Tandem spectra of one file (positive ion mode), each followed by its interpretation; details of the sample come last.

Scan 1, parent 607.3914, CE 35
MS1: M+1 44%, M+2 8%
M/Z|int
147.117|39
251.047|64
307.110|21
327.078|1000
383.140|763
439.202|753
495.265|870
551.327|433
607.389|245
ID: Likely formula C38H55O4P ([M+H]+, ion C38H56O4P+). Class: Organic phosphoric acids and derivatives. Confidence 0.96. RT 12.2 min.
Peaks: m/z 251.047 C12H12O4P+; m/z 327.078 C18H16O4P+; m/z 383.140 C22H24O4P+; m/z 439.202 C26H32O4P+ loss of C12H24; m/z 495.265 C30H40O4P+ loss of C8H16; m/z 551.327 C34H48O4P+ loss of C4H8; m/z 607.389 precursor
Possible structures for C38H55O4P [M+H]+ (probability): CC(C)(C)c1ccc(OP(=O)(Oc2ccc(C(C)(C)C)cc2C(C)(C)C)Oc2ccc(C(C)(C)C)cc2C(C)(C)C)cc1 (in silico) 0.15; (2-tert-butylphenyl) bis(2,4-ditert-butylphenyl) phosphate, CC(C)(C)c1ccc(OP(=O)(Oc2ccccc2C(C)(C)C)Oc2ccc(C(C)(C)C)cc2C(C)(C)C)c(C(C)(C)C)c1 0.14; not listed 0.71

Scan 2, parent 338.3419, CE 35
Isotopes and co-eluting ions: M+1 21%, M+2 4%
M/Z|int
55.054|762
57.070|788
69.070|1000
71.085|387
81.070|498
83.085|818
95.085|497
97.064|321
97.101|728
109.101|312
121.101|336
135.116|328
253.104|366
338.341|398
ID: Likely formula C22H43NO ([M+H]+, ion C22H44NO+). Confidence 0.96. RT 12.4 min.
Peaks: m/z 55.054 C4H7+; m/z 57.070 C4H9+; m/z 69.070 C5H9+; m/z 71.085 C5H11+; m/z 81.070 C6H9+; m/z 83.085 C6H11+; m/z 95.085 C7H11+; m/z 97.064 C6H9O+; m/z 97.101 C7H13+; m/z 109.101 C8H13+; m/z 121.101 C9H13+; m/z 135.116 C10H15+; m/z 338.341 precursor

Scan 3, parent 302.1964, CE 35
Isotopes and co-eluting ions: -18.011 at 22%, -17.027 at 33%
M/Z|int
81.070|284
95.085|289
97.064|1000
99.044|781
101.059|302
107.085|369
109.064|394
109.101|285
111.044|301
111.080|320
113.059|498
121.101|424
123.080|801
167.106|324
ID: Ion formula probably C15H28NO5+. Confidence 0.80. RT 12.6 min.
Peaks: m/z 81.070 C6H9+; m/z 95.085 C7H11+; m/z 97.064 C6H9O+; m/z 99.044 C5H7O2+; m/z 101.059 C5H9O2+; m/z 107.085 C8H11+ loss of C7H17NO5; m/z 109.064 C7H9O+ loss of C8H19NO4; m/z 109.101 C8H13+ loss of C7H15NO5; m/z 111.044 C6H7O2+ loss of C9H21NO3; m/z 111.080 C7H11O+ loss of C8H17NO4; m/z 113.059 C6H9O2+ loss of C9H19NO3; m/z 121.101 C9H13+ loss of C6H15NO5; m/z 123.080 C8H11O+ loss of C7H17NO4; m/z 167.106 C10H15O2+ loss of C5H13NO3

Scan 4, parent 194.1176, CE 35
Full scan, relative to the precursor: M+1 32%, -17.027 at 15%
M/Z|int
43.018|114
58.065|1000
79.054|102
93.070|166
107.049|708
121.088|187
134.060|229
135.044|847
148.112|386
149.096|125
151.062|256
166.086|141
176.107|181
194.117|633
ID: Unassigned. RT 12.9 min.

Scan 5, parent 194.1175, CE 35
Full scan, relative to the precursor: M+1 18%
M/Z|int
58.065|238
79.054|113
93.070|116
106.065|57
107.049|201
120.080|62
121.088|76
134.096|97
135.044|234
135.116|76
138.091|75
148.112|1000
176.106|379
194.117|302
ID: Likely formula C11H15NO2 ([M+H]+, ion C11H16NO2+). Confidence 0.82. RT 13.0 min.
Peaks: m/z 58.065 C3H8N+ loss of C8H8O2; m/z 79.054 C6H7+ loss of C5H9NO2; m/z 93.070 C7H9+ loss of C4H7NO2; m/z 106.065 C7H8N+ loss of C4H8O2; m/z 107.049 C7H7O+ loss of C4H9NO; m/z 120.080 C8H10N+ loss of C3H6O2; m/z 134.096 C9H12N+ loss of C2H4O2; m/z 135.044 C8H7O2+ loss of C3H9N; m/z 135.116 C10H15+ loss of CHNO2; m/z 138.091 C8H12NO+ loss of C3H4O; m/z 148.112 C10H14N+ loss of CH2O2; m/z 176.106 C11H14NO+ loss of H2O; m/z 194.117 precursor

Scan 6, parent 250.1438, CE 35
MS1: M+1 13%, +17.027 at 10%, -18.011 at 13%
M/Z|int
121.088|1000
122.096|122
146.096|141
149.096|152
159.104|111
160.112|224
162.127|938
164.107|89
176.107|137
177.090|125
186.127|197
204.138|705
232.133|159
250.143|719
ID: The ion is C14H20NO3+. Confidence 0.99. RT 13.0 min.
Peaks: m/z 121.088 C8H11N+•; m/z 122.096 C8H12N+ loss of C6H8O3; m/z 146.096 C10H12N+ loss of C4H8O3; m/z 149.096 C10H13O+ loss of C4H7NO2; m/z 159.104 C11H13N+•; m/z 160.112 C11H14N+ loss of C3H6O3; m/z 162.127 C11H16N+ loss of C3H4O3; m/z 164.107 C10H14NO+ loss of C4H6O2; m/z 176.107 C11H14NO+ loss of C3H6O2; m/z 177.090 C11H13O2+ loss of C3H7NO; m/z 186.127 C13H16N+ loss of CH2O2 + H2O; m/z 204.138 C13H18NO+ loss of CH2O2; m/z 232.133 C14H18NO2+ loss of H2O; m/z 250.143 precursor

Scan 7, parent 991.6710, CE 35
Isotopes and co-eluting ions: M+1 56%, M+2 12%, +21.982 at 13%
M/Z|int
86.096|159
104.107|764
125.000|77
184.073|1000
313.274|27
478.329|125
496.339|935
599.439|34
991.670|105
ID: The ion is C48H101N2O14P2+. Class: Glycerophospholipids. Confidence 0.98. RT 13.2 min.
Peaks: m/z 86.096 C5H12N+; m/z 104.107 C5H14NO+; m/z 125.000 C2H6O4P+; m/z 184.073 C5H15NO4P+; m/z 478.329 C24H49NO6P+; m/z 991.670 precursor

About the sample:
Species: Homo sapiens
Acquired on: Thermo Orbitrap Fusion Lumos Tribrid
Time: day 28 after CAR T infusion
Clinical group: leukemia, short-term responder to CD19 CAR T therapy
Method: reversed-phase positive
Material: bone marrow serum
Treatment: CD19 CAR T cell therapy
Run details: outcome: Short term responders
Study: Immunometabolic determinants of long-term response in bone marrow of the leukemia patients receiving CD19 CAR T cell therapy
